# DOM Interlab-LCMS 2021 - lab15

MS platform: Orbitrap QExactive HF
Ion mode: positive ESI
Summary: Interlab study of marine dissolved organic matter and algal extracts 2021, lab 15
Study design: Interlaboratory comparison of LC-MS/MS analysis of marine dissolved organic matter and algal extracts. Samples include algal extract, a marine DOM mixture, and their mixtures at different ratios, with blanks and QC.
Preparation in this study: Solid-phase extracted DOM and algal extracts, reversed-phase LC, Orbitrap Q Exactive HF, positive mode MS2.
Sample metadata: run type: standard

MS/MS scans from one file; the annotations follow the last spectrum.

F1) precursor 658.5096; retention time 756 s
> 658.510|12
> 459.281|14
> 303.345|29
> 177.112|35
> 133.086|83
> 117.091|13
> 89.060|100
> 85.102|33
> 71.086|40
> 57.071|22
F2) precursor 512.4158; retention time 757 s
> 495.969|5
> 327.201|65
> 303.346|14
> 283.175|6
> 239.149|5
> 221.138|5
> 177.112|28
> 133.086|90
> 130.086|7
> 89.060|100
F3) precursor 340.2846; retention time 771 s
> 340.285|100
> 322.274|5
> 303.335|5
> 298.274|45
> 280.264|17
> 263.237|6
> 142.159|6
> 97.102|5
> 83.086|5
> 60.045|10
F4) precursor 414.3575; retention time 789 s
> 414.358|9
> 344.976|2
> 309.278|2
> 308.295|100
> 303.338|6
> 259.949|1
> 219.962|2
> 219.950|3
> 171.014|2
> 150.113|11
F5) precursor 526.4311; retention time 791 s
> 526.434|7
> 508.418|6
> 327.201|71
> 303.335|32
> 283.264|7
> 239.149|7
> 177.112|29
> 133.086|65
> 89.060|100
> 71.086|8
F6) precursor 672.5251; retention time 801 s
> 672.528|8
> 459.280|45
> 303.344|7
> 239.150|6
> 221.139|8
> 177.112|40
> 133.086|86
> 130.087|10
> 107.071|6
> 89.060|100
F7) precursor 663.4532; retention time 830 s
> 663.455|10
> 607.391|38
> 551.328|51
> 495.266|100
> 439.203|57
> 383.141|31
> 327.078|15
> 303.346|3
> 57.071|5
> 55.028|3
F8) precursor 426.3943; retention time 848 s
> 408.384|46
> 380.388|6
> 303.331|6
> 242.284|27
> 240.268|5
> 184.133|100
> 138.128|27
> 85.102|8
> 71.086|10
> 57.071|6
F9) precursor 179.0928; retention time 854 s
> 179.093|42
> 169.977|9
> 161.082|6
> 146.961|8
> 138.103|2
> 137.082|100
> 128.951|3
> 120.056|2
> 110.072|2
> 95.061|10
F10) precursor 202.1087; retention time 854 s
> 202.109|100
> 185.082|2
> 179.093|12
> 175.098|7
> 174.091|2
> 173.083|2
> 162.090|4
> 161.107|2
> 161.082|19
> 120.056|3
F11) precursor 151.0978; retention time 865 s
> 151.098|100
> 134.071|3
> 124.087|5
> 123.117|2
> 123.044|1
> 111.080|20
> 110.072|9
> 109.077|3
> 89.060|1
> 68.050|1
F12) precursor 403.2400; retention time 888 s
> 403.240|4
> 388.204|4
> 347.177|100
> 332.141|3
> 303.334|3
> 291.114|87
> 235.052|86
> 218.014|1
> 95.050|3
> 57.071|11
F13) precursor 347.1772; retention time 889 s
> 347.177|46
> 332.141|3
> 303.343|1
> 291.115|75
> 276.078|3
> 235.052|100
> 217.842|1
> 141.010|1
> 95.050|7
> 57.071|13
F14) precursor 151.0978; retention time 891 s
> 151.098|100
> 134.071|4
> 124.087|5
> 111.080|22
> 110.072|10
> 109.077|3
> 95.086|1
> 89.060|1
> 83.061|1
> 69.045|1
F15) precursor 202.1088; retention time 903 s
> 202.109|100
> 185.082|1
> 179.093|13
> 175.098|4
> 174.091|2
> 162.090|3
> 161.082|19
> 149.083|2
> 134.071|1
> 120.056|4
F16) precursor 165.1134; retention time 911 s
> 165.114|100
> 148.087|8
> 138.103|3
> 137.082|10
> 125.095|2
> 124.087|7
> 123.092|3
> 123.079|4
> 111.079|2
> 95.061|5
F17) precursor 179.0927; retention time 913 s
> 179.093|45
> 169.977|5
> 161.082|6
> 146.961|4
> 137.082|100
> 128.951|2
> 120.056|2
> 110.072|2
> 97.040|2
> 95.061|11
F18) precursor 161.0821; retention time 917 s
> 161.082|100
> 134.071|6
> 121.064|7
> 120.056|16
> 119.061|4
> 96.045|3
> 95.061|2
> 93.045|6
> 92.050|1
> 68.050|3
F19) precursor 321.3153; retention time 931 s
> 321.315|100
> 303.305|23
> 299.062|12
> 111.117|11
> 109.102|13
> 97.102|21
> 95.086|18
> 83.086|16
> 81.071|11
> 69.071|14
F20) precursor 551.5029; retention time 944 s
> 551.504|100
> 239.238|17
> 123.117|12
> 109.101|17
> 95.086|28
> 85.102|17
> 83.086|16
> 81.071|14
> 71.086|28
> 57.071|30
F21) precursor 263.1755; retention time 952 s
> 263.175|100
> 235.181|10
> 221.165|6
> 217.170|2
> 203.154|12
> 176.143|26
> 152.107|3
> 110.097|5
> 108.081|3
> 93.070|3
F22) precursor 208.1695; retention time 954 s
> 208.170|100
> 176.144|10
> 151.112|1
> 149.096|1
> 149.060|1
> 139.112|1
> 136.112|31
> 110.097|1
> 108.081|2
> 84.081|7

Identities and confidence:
F1 (658.5096): The ion is C33H72NO11+.
Peak assignments: m/z 57.071 C4H9+; m/z 71.086 C5H11+; m/z 85.102 C6H13+; m/z 89.060 C4H9O2+; m/z 117.091 C6H13O2+; m/z 133.086 C6H13O3+; m/z 177.112 C8H17O4+; m/z 459.281 C20H43O11+ (C13H29N lost); m/z 658.510 C33H72NO11+ precursor
F2 (512.4158): Likely formula C26H54O8 ([M+NH4]+, ion C26H58NO8+).
Possible structures for C26H54O8 [M+NH4]+ (probability): Dodecylheptaglycol, CCCCCCCCCCCCOCCOCCOCCOCCOCCOCCOCCO, p=30%; CCCCCCCCCCC(C)OCCOCCOCCOCCOCCOCCOCCO (in silico), p=5%; not listed, p=65%
Peak assignments: m/z 89.060 C4H9O2+; m/z 133.086 C6H13O3+; m/z 177.112 C8H17O4+; m/z 283.175 C12H27O7+
F3 (340.2846): The ion is C20H38NO3+.
Peak assignments: m/z 60.045 C2H6NO+; m/z 83.086 C6H11+; m/z 97.102 C7H13+; m/z 142.159 C9H20N+ (C11H18O3 lost); m/z 280.264 C18H34NO+ (C2H4O2 lost); m/z 298.274 C18H36NO2+ (C2H2O lost); m/z 340.285 C20H38NO3+ precursor
F4 (414.3575): The ion is C24H48NO4+. Likely class: Carboxylic acids and derivatives.
Peak assignments: m/z 150.113 C6H16NO3+; m/z 308.295 C20H38NO+ (C4H10O3 lost); m/z 414.358 C24H48NO4+ precursor
F5 (526.4311): Likely formula C27H56O8 ([M+NH4]+, ion C27H60NO8+).
Possible structures for C27H56O8 [M+NH4]+ (probability): CCCCCCCCCCCCCOCCOCCOCCOCCOCCOCCOCCO, p=19%; CCCCCCCCCCCC(C)OCCOCCOCCOCCOCCOCCOCCO (in silico), p=10%; not listed, p=71%
Peak assignments: m/z 71.086 C5H11+; m/z 239.149 C10H23O6+; m/z 283.264 C18H35O2+; m/z 526.434 C27H60NO8+ precursor
F6 (672.5251): Likely formula C34H70O11 ([M+NH4]+, ion C34H74NO11+).
Possible structures for C34H70O11 [M+NH4]+ (probability): CCCCCCCCCCCCCCOCCOCCOCCOCCOCCOCCOCCOCCOCCOCCO, p=28%; CCCCCCCCCCCCC(C)OCCOCCOCCOCCOCCOCCOCCOCCOCCOCCO (in silico), p=5%; not listed, p=67%
Peak assignments: m/z 89.060 C4H9O2+; m/z 107.071 C4H11O3+; m/z 133.086 C6H13O3+; m/z 177.112 C8H17O4+; m/z 221.139 C10H21O5+; m/z 239.150 C10H23O6+; m/z 672.528 C34H74NO11+ precursor
F7 (663.4532): Level 2: Tris(2,4-di-tert-butylphenyl)phosphate | C42H63O4P | [M+H]+ | CC(C)(C)c1ccc(OP(=O)(Oc2ccc(C(C)(C)C)cc2C(C)(C)C)Oc2ccc(C(C)(C)C)cc2C(C)(C)C)c(C(C)(C)C)c1.
Peak assignments: m/z 383.141 C22H24O4P+; m/z 439.203 C26H32O4P+; m/z 607.391 C38H56O4P+ (C4H8 lost); m/z 663.455 C42H64O4P+ precursor
F8 (426.3943): Likely formula C26H51NO3 ([M+H]+, ion C26H52NO3+). Likely class: Fatty Acyls.
Possible structures for C26H51NO3 [M+H]+ (probability): CCCCCCCCCCCCCCCCNC(=O)CCCCCCCCC(=O)O (in silico), p=20%; not listed, p=80%
Peak assignments: m/z 57.071 C4H9+; m/z 71.086 C5H11+; m/z 85.102 C6H13+; m/z 138.128 C9H16N+; m/z 184.133 C10H18NO2+; m/z 408.384 C26H50NO2+ (H2O lost)
F9 (179.0928): The ion is C8H11N4O+.
Peak assignments: m/z 95.061 C5H7N2+ (C3H4N2O lost); m/z 137.082 C6H9N4+ (C2H2O lost); m/z 161.082 C8H9N4+ (H2O lost); m/z 179.093 C8H11N4O+ precursor
F10 (202.1087): The ion is C10H12N5+.
Peak assignments: m/z 120.056 C6H6N3+ (C4H6N2 lost); m/z 161.082 C8H9N4+ (C2H3N lost); m/z 162.090 C8H10N4+•; m/z 173.083 C9H9N4+ (CH3N lost); m/z 174.091 C9H10N4+•; m/z 175.098 C9H11N4+ (HCN lost); m/z 185.082 C10H9N4+ (NH3 lost); m/z 202.109 C10H12N5+ precursor
F11 (151.0978): The ion is C7H11N4+.
Peak assignments: m/z 68.050 C4H6N+ (C3H5N3 lost); m/z 109.077 C6H9N2+ (CH2N2 lost); m/z 110.072 C5H8N3+ (C2H3N lost); m/z 124.087 C6H10N3+ (HCN lost); m/z 134.071 C7H8N3+ (NH3 lost); m/z 151.098 C7H11N4+ precursor
F12 (403.2400): Likely formula C24H35O3P ([M+H]+, ion C24H36O3P+).
Possible structures for C24H35O3P [M+H]+ (probability): CC(C)(C)c1ccc(OP(O)Oc2ccc(C(C)(C)C)cc2C(C)(C)C)cc1, p=12%; CC(C)(C)c1ccc(OP(O)Oc2ccccc2C(C)(C)C)c(C(C)(C)C)c1, p=9%; CCCCOP(Oc1ccc(C(C)(C)C)cc1)Oc1ccc(C(C)(C)C)cc1 (in silico), p=4%; not listed, p=75%
Peak assignments: m/z 57.071 C4H9+; m/z 235.052 C12H12O3P+ (C12H24 lost); m/z 291.114 C16H20O3P+ (C8H16 lost); m/z 347.177 C20H28O3P+ (C4H8 lost); m/z 403.240 C24H36O3P+ precursor
F13 (347.1772): Likely formula C20H27O3P ([M+H]+, ion C20H28O3P+).
Possible structures for C20H27O3P [M+H]+ (probability): CC(C)(C)c1ccc(O[PH](=O)Oc2ccc(C(C)(C)C)cc2)cc1 (in silico), p=11%; bis(4-butan-2-ylphenyl) hydrogen phosphite, CCC(C)c1ccc(OP(O)Oc2ccc(C(C)CC)cc2)cc1, p=6%; bis(3-tert-butylphenyl) hydrogen phosphite, CC(C)(C)c1cccc(OP(O)Oc2cccc(C(C)(C)C)c2)c1, p=4%; CC(C)(C)c1ccccc1O[PH](=O)Oc1ccccc1C(C)(C)C (in silico), p=3%; (4-tert-butylphenoxy)-(4-tert-butylphenyl)phosphinic acid, CC(C)(C)c1ccc(OP(=O)(O)c2ccc(C(C)(C)C)cc2)cc1, p=3%; not listed, p=73%
Peak assignments: m/z 57.071 C4H9+; m/z 235.052 C12H12O3P+ (C8H16 lost); m/z 291.115 C16H20O3P+ (C4H8 lost); m/z 347.177 C20H28O3P+ precursor
F14 (151.0978): The ion is C7H11N4+.
Peak assignments: m/z 69.045 C3H5N2+ (C4H6N2 lost); m/z 83.061 C4H7N2+ (C3H4N2 lost); m/z 109.077 C6H9N2+ (CH2N2 lost); m/z 110.072 C5H8N3+ (C2H3N lost); m/z 124.087 C6H10N3+ (HCN lost); m/z 134.071 C7H8N3+ (NH3 lost); m/z 151.098 C7H11N4+ precursor
F15 (202.1088): The ion is C10H12N5+.
Peak assignments: m/z 120.056 C6H6N3+ (C4H6N2 lost); m/z 134.071 C7H8N3+ (C3H4N2 lost); m/z 149.083 C7H9N4+ (C3H3N lost); m/z 161.082 C8H9N4+ (C2H3N lost); m/z 162.090 C8H10N4+•; m/z 175.098 C9H11N4+ (HCN lost); m/z 185.082 C10H9N4+ (NH3 lost); m/z 202.109 C10H12N5+ precursor
F16 (165.1134): The ion is C8H13N4+.
Peak assignments: m/z 95.061 C5H7N2+ (C3H6N2 lost); m/z 123.079 C6H9N3+•; m/z 123.092 C7H11N2+ (CH2N2 lost); m/z 124.087 C6H10N3+ (C2H3N lost); m/z 137.082 C6H9N4+ (C2H4 lost); m/z 138.103 C7H12N3+ (HCN lost); m/z 148.087 C8H10N3+ (NH3 lost); m/z 165.114 C8H13N4+ precursor
F17 (179.0927): The ion is C8H11N4O+.
Peak assignments: m/z 95.061 C5H7N2+ (C3H4N2O lost); m/z 137.082 C6H9N4+ (C2H2O lost); m/z 161.082 C8H9N4+ (H2O lost); m/z 179.093 C8H11N4O+ precursor
F18 (161.0821): The ion is C8H9N4+.
Peak assignments: m/z 68.050 C4H6N+ (C4H3N3 lost); m/z 92.050 C6H6N+ (C2H3N3 lost); m/z 93.045 C5H5N2+ (C3H4N2 lost); m/z 95.061 C5H7N2+ (C3H2N2 lost); m/z 119.061 C7H7N2+ (CH2N2 lost); m/z 120.056 C6H6N3+ (C2H3N lost); m/z 121.064 C6H7N3+•; m/z 134.071 C7H8N3+ (HCN lost); m/z 161.082 C8H9N4+ precursor
F19 (321.3153): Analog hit: FA 16:1 | [M+H-H2O]+ | delta +84.0939 | +C6H12. That gives C22H41O+. Probably C6H12 more (longer chain); the site is not known. The formula is firmer than the structure.
Peak assignments: m/z 69.071 C5H9+; m/z 81.071 C6H9+; m/z 83.086 C6H11+; m/z 95.086 C7H11+; m/z 97.102 C7H13+; m/z 109.102 C8H13+; m/z 111.117 C8H15+; m/z 303.305 C22H39+ (H2O lost); m/z 321.315 C22H41O+ precursor
F20 (551.5029): The ion is C35H67O4+.
Peak assignments: m/z 57.071 C4H9+; m/z 71.086 C5H11+; m/z 81.071 C6H9+; m/z 83.086 C6H11+; m/z 85.102 C6H13+; m/z 95.086 C7H11+; m/z 109.101 C8H13+; m/z 123.117 C9H15+; m/z 239.238 C16H31O+; m/z 551.504 C35H67O4+ precursor
F21 (263.1755): The ion is C15H23N2O2+.
Peak assignments: m/z 93.070 C7H9+ (C8H14N2O2 lost); m/z 108.081 C7H10N+ (C8H13NO2 lost); m/z 110.097 C7H12N+ (C8H11NO2 lost); m/z 152.107 C9H14NO+ (C6H9NO lost); m/z 176.143 C12H18N+ (C3H5NO2 lost); m/z 203.154 C13H19N2+ (C2H4O2 lost); m/z 217.170 C14H21N2+ (CH2O2 lost); m/z 221.165 C13H21N2O+ (C2H2O lost); m/z 235.181 C14H23N2O+ (CO lost); m/z 263.175 C15H23N2O2+ precursor
F22 (208.1695): The ion is C13H22NO+.
Peak assignments: m/z 84.081 C5H10N+ (C8H12O lost); m/z 108.081 C7H10N+ (C6H12O lost); m/z 136.112 C9H14N+ (C4H8O lost); m/z 176.144 C12H18N+ (CH4O lost); m/z 208.170 C13H22NO+ precursor
